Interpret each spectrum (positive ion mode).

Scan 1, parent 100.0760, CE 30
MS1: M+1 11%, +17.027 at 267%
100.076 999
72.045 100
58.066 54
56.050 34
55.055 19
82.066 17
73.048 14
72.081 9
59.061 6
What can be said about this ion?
Composition C5H10NO+; not identified further. Retention 746 s.
Annotated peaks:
  55.055 C4H7+
  56.050 C3H6N+
  58.066 C3H8N+
  72.045 C3H6NO+
  72.081 C4H10N+
  82.066 C5H8N+
  100.076 C5H10NO+ (precursor)

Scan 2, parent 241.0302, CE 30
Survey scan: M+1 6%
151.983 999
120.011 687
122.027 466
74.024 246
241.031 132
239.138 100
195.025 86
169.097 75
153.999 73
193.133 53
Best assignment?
Neutral formula C6H12N2O4S2 ([M+H]+); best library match Cystine, SMILES NC(CSSCC(N)C(=O)O)C(=O)O. Retention 747 s.
Annotated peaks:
  74.024 C2H4NO2+
  120.011 C3H6NO2S+
  122.027 C3H8NO2S+
  151.983 C3H6NO2S2+
  153.999 C3H8NO2S2+
  195.025 C5H11N2O2S2+
  241.031 C6H13N2O4S2+ (precursor)

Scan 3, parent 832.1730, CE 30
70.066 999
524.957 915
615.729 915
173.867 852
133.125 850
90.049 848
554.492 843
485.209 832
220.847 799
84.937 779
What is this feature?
No confident match or formula. Retention 750 s.

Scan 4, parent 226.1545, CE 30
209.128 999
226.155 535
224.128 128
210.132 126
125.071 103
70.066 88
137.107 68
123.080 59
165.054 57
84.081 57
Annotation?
Ion C11H20N3O2+, likely [M+H]+ of C11H19N3O2; structure open. Retention 751 s.
Annotated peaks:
  70.066 C4H8N+
  84.081 C5H10N+
  123.080 C8H11O+
  125.071 C6H9N2O+
  137.107 C8H13N2+
  209.128 C11H17N2O2+
  226.155 C11H20N3O2+ (precursor)

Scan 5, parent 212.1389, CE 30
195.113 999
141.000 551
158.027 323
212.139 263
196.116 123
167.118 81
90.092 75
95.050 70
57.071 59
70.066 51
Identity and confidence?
Composition C10H18N3O2+; not identified further. Class: Carboxylic acids and derivatives. Retention 754 s.
Annotated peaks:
  57.071 C4H9+
  70.066 C4H8N+
  90.092 C4H12NO+
  95.050 C6H7O+
  167.118 C9H15N2O+
  195.113 C10H15N2O2+
  212.139 C10H18N3O2+ (precursor)
Ranked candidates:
  NCCCC1NC(=O)C2CCCN2C1=O as [M+H]+, p=34%
  O=C1C2CCCN2C(=O)C2CCCN12 as [M+NH4]+, p=7%
  other, p=59%

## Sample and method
Organism or sample type: Mus musculus gut microbiota
MS platform: Thermo Q Exactive Orbitrap
Time: 24 h
Material: culture medium of fecal microbiota
Method: HILIC positive mode
Dose: 4 g/L
Treatment: 13C-inulin
This injection: matrix: Media
Dataset: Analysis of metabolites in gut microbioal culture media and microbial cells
